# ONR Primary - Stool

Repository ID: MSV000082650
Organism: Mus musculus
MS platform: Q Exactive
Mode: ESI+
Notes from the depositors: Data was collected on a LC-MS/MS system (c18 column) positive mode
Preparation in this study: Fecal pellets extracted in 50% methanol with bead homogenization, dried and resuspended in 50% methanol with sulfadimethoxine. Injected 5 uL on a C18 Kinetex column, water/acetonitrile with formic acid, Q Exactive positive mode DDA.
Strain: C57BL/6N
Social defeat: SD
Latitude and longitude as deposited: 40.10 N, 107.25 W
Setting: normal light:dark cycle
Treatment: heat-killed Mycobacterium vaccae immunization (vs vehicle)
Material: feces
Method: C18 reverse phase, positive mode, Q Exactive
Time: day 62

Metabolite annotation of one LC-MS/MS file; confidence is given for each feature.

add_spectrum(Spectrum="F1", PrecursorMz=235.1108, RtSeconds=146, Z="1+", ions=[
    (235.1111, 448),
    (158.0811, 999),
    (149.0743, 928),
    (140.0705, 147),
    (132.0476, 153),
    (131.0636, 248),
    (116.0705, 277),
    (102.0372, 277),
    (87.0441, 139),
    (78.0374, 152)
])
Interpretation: C9H19N2O3S+; most likely C9H18N2O3S as [M+H]+. No structure assigned. (p = 0.95).
Annotated peaks: 78.0374 C2H8NS+; 87.0441 C4H7O2+; 102.0372 C4H8NS+; 116.0705 C5H10NO2+; 131.0636 C5H11N2S+; 132.0476 C5H10NOS+; 140.0705 C7H10NO2+; 149.0743 C5H13N2OS+; 158.0811 C7H12NO3+; 235.1111 precursor
Structure candidates for C9H18N2O3S [M+H]+, most likely first: 0.13 CC(O)CC(=O)NCCC(=O)NCCS (in silico); 0.87 none of these

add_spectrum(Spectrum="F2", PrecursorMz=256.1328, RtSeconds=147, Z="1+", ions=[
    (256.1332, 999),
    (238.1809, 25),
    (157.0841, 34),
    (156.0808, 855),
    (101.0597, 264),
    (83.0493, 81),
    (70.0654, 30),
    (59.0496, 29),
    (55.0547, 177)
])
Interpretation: C16H18NO2+; most likely C16H18NO2 as [M]+. No structure assigned. Class: Pyridines and derivatives. (p = 0.94).
Annotated peaks: 55.0547 C4H7+; 83.0493 C5H7O+; 101.0597 C5H9O2+; 156.0808 C11H10N+; 256.1332 precursor
Structure candidates for C16H18NO2 [M]+, most likely first: 0.18 O=C(O)CCCC[n+]1ccc(-c2ccccc2)cc1 (in silico); 0.03 O=C(O)CCCC[n+]1cccc(-c2ccccc2)c1 (in silico); 0.79 none of these

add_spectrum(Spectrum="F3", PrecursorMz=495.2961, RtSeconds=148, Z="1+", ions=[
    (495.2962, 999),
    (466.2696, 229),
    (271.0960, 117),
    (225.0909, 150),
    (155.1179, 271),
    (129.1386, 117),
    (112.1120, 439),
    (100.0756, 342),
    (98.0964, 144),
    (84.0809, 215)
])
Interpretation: C28H39N4O4+; most likely C28H38N4O4 as [M+H]+. No structure assigned. Class: Macrolactams. (p = 0.99).
Annotated peaks: 84.0809 C5H10N+; 98.0964 C6H12N+; 100.0756 C5H10NO+; 112.1120 C7H14N+; 129.1386 C7H17N2+; 155.1179 C8H15N2O+; 225.0909 C15H13O2+; 271.0960 C16H15O4+; 466.2696 C27H36N3O4+; 495.2962 precursor
Structure candidates for C28H38N4O4 [M+H]+, most likely first: 0.18 O=C1CC2NCCCNCCCCN(CCCN1)C(=O)CCc1ccc(O)c(c1)Oc1ccc2cc1 (in silico); 0.82 none of these

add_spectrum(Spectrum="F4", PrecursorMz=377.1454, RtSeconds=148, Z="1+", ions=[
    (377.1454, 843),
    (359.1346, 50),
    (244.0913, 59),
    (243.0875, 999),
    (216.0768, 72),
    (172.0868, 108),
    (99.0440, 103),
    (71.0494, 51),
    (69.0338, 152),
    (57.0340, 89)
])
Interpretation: Level 2: Riboflavin | C17H20N4O6 | [M+H]+ | Cc1cc2nc3c(O)nc(=O)nc-3n(CC(O)C(O)C(O)CO)c2cc1C. (Organoheterocyclic compounds / Pteridines and derivatives).
Annotated peaks: 57.0340 C3H5O+; 69.0338 C4H5O+; 71.0494 C4H7O+; 99.0440 C5H7O2+; 172.0868 C10H10N3+; 216.0768 C11H10N3O2+; 243.0875 C12H11N4O2+ from *n1c2nc(=O)nc(O)c-2nc2cc(C)c(C)cc21; 359.1346 C17H19N4O5+; 377.1454 precursor

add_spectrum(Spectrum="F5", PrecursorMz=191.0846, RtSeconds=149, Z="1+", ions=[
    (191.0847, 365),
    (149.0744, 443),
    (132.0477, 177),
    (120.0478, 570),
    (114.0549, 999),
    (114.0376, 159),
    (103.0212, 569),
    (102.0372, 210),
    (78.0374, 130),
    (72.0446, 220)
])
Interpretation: C7H15N2O2S+; most likely C7H14N2O2S as [M+H]+. No structure assigned. Class: Carboxylic acids and derivatives. (p = 0.90).
Annotated peaks: 72.0446 C3H6NO+; 78.0374 C2H8NS+; 102.0372 C4H8NS+; 103.0212 C4H7OS+; 114.0376 C5H8NS+; 114.0549 C5H8NO2+; 120.0478 C4H10NOS+; 132.0477 C5H10NOS+; 149.0744 C5H13N2OS+; 191.0847 precursor
Structure candidates for C7H14N2O2S [M+H]+, most likely first: 0.38 S-[2-(3-aminopropanoylamino)ethyl] ethanethioate, CC(=O)SCCNC(=O)CCN; 0.04 CC(=O)NCCC(=O)SCCN (in silico); 0.58 none of these

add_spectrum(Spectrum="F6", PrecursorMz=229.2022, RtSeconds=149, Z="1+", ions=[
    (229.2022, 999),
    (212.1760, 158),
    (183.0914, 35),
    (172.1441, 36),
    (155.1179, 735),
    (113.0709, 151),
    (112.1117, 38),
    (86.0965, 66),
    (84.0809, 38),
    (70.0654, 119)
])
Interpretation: C11H25N4O+; most likely C11H24N4O as [M+H]+. No structure assigned. (p = 0.92).
Annotated peaks: 70.0654 C4H8N+; 84.0809 C5H10N+; 86.0965 C5H12N+; 112.1117 C7H14N+; 113.0709 C5H9N2O+; 155.1179 C8H15N2O+; 172.1441 C8H18N3O+; 212.1760 C11H22N3O+; 229.2022 precursor
Structure candidates for C11H24N4O [M+H]+, most likely first: 0.15 NCCCNCCCCN1CCCNC1=O (in silico); 0.03 N-(3-aminopropyl)-N'-(3-isocyanatopropyl)butane-1,4-diamine, NCCCNCCCCNCCCN=C=O; 0.82 none of these

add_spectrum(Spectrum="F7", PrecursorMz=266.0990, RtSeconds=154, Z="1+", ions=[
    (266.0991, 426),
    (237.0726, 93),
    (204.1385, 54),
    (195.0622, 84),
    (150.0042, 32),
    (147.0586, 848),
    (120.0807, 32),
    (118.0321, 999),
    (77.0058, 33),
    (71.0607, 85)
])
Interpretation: C9H20N3O2S2+; most likely C9H19N3O2S2 as [M+H]+. No structure assigned. (p = 0.95).
Annotated peaks: 71.0607 C3H7N2+; 118.0321 C4H8NOS+; 147.0586 C5H11N2OS+; 195.0622 C6H15N2OS2+; 237.0726 C8H17N2O2S2+; 266.0991 precursor
Structure candidates for C9H19N3O2S2 [M+H]+, most likely first: 0.21 CC(=O)NCCSSCCNC(=O)CCN (in silico); 0.79 none of these

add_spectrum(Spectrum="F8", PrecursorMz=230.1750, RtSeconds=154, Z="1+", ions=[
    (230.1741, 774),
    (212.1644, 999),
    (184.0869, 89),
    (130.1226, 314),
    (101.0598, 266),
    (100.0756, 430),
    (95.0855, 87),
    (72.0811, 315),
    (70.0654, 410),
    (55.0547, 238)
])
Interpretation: Ion formula C12H24NO3+; adduct and structure open. (p = 1.00).
Annotated peaks: 55.0547 C4H7+; 70.0654 C4H8N+; 72.0811 C4H10N+; 95.0855 C7H11+; 100.0756 C5H10NO+; 101.0598 C5H9O2+; 130.1226 C7H16NO+; 212.1644 C12H22NO2+; 230.1741 precursor

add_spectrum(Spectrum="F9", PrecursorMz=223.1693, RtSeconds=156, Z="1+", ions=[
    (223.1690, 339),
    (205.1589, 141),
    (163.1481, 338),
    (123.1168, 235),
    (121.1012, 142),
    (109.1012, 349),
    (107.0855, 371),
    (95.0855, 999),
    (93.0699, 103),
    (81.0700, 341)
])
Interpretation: Ion formula C14H23O2+; adduct and structure open. (p = 1.00).
Annotated peaks: 81.0700 C6H9+; 93.0699 C7H9+; 95.0855 C7H11+; 107.0855 C8H11+; 109.1012 C8H13+; 121.1012 C9H13+; 123.1168 C9H15+; 163.1481 C12H19+; 205.1589 C14H21O+; 223.1690 precursor

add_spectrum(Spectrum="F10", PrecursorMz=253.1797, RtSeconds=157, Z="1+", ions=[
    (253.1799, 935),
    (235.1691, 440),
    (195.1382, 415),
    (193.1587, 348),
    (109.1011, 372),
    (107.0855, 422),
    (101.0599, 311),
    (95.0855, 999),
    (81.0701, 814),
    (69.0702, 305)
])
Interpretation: Best formula C15H24O3 as [M+H]+; not identified further.
Annotated peaks: 69.0702 C5H9+; 81.0701 C6H9+; 95.0855 C7H11+; 101.0599 C5H9O2+; 107.0855 C8H11+; 109.1011 C8H13+; 193.1587 C13H21O+; 195.1382 C12H19O2+; 235.1691 C15H23O2+; 253.1799 precursor

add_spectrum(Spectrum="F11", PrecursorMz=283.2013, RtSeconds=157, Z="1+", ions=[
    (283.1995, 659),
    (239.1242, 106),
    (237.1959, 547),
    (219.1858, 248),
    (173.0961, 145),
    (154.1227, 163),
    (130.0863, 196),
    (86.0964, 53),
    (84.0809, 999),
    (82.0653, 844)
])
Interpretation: No confident match or formula.

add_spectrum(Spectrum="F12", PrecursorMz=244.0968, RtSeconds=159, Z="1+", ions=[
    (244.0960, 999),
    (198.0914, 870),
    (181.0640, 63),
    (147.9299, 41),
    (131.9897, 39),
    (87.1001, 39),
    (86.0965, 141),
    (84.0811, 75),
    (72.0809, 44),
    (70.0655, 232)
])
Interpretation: Ion formula C14H14NO3+; adduct and structure open. (p = 0.99).
Annotated peaks: 70.0655 C4H8N+; 181.0640 C13H9O+; 198.0914 C13H12NO+; 244.0960 precursor

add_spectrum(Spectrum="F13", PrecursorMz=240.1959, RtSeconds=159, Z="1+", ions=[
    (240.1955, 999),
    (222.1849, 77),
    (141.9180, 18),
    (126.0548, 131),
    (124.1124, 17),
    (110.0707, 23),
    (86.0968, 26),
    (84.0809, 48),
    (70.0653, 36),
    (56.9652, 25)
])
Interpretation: Best ion formula, uncertain: C14H26NO2+. (p = 0.88).
Annotated peaks: 70.0653 C4H8N+; 84.0809 C5H10N+; 86.0968 C5H12N+; 124.1124 C8H14N+; 126.0548 C6H8NO2+; 222.1849 C14H24NO+; 240.1955 precursor

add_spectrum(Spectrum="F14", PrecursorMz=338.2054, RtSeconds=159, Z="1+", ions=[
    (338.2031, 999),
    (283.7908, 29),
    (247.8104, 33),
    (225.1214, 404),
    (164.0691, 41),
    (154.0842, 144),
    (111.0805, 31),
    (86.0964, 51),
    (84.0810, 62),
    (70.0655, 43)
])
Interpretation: C15H29N3NaO4+; most likely C15H29N3O4 as [M+Na]+. No structure assigned. (p = 0.95).
Annotated peaks: 70.0655 C4H8N+; 84.0810 C5H10N+; 86.0964 C5H12N+; 111.0805 C7H11O+; 154.0842 C6H13NNaO2+; 164.0691 C7H11NNaO2+; 225.1214 C9H18N2NaO3+; 338.2031 precursor

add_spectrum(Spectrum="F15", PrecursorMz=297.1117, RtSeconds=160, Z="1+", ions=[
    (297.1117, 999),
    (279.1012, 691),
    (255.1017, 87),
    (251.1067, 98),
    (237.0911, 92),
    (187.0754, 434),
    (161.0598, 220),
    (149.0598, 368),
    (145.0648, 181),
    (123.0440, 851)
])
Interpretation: Ion formula C18H17O4+; adduct and structure open. (p = 1.00).
Annotated peaks: 123.0440 C7H7O2+; 145.0648 C10H9O+; 149.0598 C9H9O2+; 161.0598 C10H9O2+; 187.0754 C12H11O2+; 237.0911 C16H13O2+; 251.1067 C17H15O2+; 255.1017 C16H15O3+; 279.1012 C18H15O3+; 297.1117 precursor

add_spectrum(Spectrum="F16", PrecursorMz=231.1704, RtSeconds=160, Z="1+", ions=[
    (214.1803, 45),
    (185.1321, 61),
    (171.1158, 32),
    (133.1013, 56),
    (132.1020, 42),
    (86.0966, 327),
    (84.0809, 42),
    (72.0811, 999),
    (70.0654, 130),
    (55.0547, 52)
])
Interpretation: Putatively ValylIsoleucine (C11H22N2O3, [M+H]+): CCC(C)C(NC(=O)C(N)C(C)C)C(=O)O No standard was run, so an isomer is possible.
Annotated peaks: 55.0547 C4H7+; 70.0654 C4H8N+; 72.0811 C4H10N+; 84.0809 C5H10N+; 86.0966 C5H12N+; 132.1020 C6H14NO2+

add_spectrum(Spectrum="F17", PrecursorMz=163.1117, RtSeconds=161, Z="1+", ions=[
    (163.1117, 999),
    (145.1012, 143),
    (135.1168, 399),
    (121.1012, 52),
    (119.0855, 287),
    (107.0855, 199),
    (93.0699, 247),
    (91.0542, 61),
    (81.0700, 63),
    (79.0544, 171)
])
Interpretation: Level 3: related to the [M+H-H2O]+ ion of 3-(2-methylpropyl)-3a,4,5,6-tetrahydro-2-benzofuran-1(3h)-one, CC(C)CC1OC(=O)C2=CCCCC21, with -CH2 (-14.0157 Da). (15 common, 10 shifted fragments) Ion formula C11H15O+. The formula is firmer than the structure.
Annotated peaks: 79.0544 C6H7+; 81.0700 C6H9+; 91.0542 C7H7+; 93.0699 C7H9+; 107.0855 C8H11+; 119.0855 C9H11+; 121.1012 C9H13+; 135.1168 C10H15+; 145.1012 C11H13+; 163.1117 precursor

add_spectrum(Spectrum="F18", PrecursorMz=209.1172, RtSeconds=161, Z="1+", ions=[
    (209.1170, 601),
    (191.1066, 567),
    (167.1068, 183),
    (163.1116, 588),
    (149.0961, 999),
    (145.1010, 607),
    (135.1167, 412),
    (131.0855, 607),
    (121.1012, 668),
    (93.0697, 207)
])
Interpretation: C12H17O3+; most likely C12H16O3 as [M+H]+. No structure assigned. (p = 0.92).
Annotated peaks: 93.0697 C7H9+; 121.1012 C9H13+; 131.0855 C10H11+; 135.1167 C10H15+; 145.1010 C11H13+; 149.0961 C10H13O+; 163.1116 C11H15O+; 167.1068 C10H15O2+; 191.1066 C12H15O2+; 209.1170 precursor

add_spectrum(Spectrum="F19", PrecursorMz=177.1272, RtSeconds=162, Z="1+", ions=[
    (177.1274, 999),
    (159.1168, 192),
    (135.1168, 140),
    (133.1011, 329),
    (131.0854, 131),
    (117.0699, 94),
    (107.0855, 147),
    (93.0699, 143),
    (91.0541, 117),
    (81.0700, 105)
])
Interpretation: Ion formula C12H17O+; adduct and structure open. (p = 1.00).
Annotated peaks: 81.0700 C6H9+; 91.0541 C7H7+; 93.0699 C7H9+; 107.0855 C8H11+; 117.0699 C9H9+; 131.0854 C10H11+; 133.1011 C10H13+; 135.1168 C10H15+; 159.1168 C12H15+; 177.1274 precursor

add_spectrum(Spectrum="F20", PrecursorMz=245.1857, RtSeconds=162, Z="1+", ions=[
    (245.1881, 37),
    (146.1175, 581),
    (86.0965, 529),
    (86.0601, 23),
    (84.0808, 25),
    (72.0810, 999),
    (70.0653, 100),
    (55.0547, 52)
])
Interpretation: C12H25N2O3+; most likely C12H24N2O3 as [M+H]+. No structure assigned. Class: Carboxylic acids and derivatives. (p = 1.00).
Annotated peaks: 55.0547 C4H7+; 70.0653 C4H8N+; 72.0810 C4H10N+; 86.0965 C5H12N+; 146.1175 C7H16NO2+; 245.1881 precursor

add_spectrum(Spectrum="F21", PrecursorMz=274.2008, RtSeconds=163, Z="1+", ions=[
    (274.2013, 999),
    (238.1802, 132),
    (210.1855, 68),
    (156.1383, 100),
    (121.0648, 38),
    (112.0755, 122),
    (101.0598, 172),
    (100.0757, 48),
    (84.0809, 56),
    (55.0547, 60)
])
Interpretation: C14H28NO4+; most likely C14H27NO4 as [M+H]+. No structure assigned. (p = 0.98).
Annotated peaks: 55.0547 C4H7+; 84.0809 C5H10N+; 100.0757 C5H10NO+; 101.0598 C5H9O2+; 112.0755 C6H10NO+; 121.0648 C8H9O+; 156.1383 C9H18NO+; 210.1855 C13H24NO+; 238.1802 C14H24NO2+; 274.2013 precursor
Structure candidates for C14H27NO4 [M+H]+, most likely first: 0.16 O=C(O)CCCCCCCCNCCCCC(=O)O (in silico); 0.84 none of these

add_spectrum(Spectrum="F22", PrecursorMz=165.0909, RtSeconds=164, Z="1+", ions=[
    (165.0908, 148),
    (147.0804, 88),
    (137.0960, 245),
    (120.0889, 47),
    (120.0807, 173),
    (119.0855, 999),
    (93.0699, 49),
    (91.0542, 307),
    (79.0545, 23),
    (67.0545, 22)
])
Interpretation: Level 4: C10H13O2+.
Annotated peaks: 91.0542 C7H7+; 93.0699 C7H9+; 119.0855 C9H11+; 137.0960 C9H13O+; 147.0804 C10H11O+; 165.0908 precursor

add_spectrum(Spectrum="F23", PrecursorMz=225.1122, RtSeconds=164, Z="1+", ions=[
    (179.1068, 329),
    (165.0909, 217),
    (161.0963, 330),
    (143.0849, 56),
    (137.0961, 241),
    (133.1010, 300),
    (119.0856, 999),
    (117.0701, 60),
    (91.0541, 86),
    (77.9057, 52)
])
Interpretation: Ion formula C12H17O4+; adduct and structure open. (p = 1.00).
Annotated peaks: 91.0541 C7H7+; 117.0701 C9H9+; 119.0856 C9H11+; 133.1010 C10H13+; 137.0961 C9H13O+; 143.0849 C11H11+; 161.0963 C11H13O+; 165.0909 C10H13O2+; 179.1068 C11H15O2+

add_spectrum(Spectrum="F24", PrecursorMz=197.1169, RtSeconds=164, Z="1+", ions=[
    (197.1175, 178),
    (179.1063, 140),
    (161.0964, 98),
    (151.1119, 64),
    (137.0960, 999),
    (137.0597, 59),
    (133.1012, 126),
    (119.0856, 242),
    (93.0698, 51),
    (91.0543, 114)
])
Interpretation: Ion formula C11H17O3+; adduct and structure open. (p = 1.00).
Annotated peaks: 91.0543 C7H7+; 93.0698 C7H9+; 119.0856 C9H11+; 133.1012 C10H13+; 137.0597 C8H9O2+; 137.0960 C9H13O+; 151.1119 C10H15O+; 161.0964 C11H13O+; 179.1063 C11H15O2+; 197.1175 precursor

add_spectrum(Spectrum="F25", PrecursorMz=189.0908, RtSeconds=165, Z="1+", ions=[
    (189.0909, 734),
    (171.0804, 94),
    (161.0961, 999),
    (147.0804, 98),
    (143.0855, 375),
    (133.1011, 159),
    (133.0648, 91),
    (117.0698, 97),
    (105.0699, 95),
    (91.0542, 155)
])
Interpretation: Ion formula C12H13O2+; adduct and structure open. (p = 1.00).
Annotated peaks: 91.0542 C7H7+; 105.0699 C8H9+; 117.0698 C9H9+; 133.0648 C9H9O+; 133.1011 C10H13+; 143.0855 C11H11+; 147.0804 C10H11O+; 161.0961 C11H13O+; 171.0804 C12H11O+; 189.0909 precursor

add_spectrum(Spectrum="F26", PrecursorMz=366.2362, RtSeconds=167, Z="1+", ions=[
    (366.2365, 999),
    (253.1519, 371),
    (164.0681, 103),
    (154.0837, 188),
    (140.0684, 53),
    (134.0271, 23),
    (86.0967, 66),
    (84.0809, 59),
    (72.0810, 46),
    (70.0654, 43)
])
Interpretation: C17H33N3NaO4+; most likely C17H33N3O4 as [M+Na]+. No structure assigned. (p = 0.92).
Annotated peaks: 70.0654 C4H8N+; 72.0810 C4H10N+; 84.0809 C5H10N+; 86.0967 C5H12N+; 140.0684 C5H11NNaO2+; 154.0837 C6H13NNaO2+; 164.0681 C7H11NNaO2+; 253.1519 C11H22N2NaO3+; 366.2365 precursor

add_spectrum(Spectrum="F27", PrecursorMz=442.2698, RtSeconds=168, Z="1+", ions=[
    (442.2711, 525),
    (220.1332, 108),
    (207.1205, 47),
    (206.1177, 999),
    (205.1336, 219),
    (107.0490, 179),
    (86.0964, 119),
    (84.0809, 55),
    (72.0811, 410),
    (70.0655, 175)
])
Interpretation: C25H36N3O4+; most likely C25H35N3O4 as [M+H]+. No structure assigned. Class: Phenols. (p = 0.96).
Annotated peaks: 70.0655 C4H8N+; 72.0811 C4H10N+; 84.0809 C5H10N+; 86.0964 C5H12N+; 107.0490 C7H7O+; 205.1336 C12H17N2O+; 206.1177 C12H16NO2+; 220.1332 C13H18NO2+; 442.2711 precursor
Structure candidates for C25H35N3O4 [M+H]+, most likely first: 0.17 NCCCCN(CCCNC(=O)CCc1ccc(O)cc1)C(=O)CCc1ccc(O)cc1 (in silico); 0.03 O=C(CCc1ccc(O)cc1)NCCCCNCCCNC(=O)CCc1ccc(O)cc1 (in silico); 0.80 none of these

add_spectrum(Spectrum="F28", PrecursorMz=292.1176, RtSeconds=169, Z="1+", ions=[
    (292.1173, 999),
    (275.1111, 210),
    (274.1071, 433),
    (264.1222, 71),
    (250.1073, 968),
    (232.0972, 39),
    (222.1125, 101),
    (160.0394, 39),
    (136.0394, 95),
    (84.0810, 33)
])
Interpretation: Ion formula C15H18NO5+; adduct and structure open. (p = 0.98).
Annotated peaks: 136.0394 C7H6NO2+; 160.0394 C9H6NO2+; 222.1125 C12H16NO3+; 250.1073 C13H16NO4+; 264.1222 C14H18NO4+; 274.1071 C15H16NO4+; 292.1173 precursor

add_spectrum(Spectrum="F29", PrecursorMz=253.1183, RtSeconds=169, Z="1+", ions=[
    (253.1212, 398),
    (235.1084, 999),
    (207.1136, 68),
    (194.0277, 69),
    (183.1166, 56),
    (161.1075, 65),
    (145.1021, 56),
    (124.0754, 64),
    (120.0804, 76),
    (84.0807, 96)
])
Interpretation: C12H17N2O4+; most likely C12H16N2O4 as [M+H]+. No structure assigned. (p = 0.92).
Annotated peaks: 84.0807 C5H10N+; 120.0804 C8H10N+; 124.0754 C7H10NO+; 145.1021 C11H13+; 161.1075 C10H13N2+; 207.1136 C11H15N2O2+; 235.1084 C12H15N2O3+; 253.1212 precursor
Structure candidates for C12H16N2O4 [M+H]+, most likely first: 0.32 3-ethyl-2,5-pyrazinedipropanoic acid, CCc1nc(CCC(=O)O)cnc1CCC(=O)O; 0.13 Cc1nc(CCC(=O)O)c(C)nc1CCC(=O)O; 0.05 OCC1Cc2nc3c(nc2CO1)C(CO)OCC3; 0.50 none of these

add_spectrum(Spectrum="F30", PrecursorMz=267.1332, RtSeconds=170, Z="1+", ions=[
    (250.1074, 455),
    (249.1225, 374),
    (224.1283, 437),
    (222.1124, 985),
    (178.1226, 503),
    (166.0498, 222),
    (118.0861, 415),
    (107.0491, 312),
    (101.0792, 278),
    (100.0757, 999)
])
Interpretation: Ion formula C13H19N2O4+; adduct and structure open. (p = 0.97).
Annotated peaks: 100.0757 C5H10NO+; 107.0491 C7H7O+; 118.0861 C5H12NO2+; 166.0498 C8H8NO3+; 178.1226 C11H16NO+; 222.1124 C12H16NO3+; 224.1283 C12H18NO3+; 249.1225 C13H17N2O3+; 250.1074 C13H16NO4+
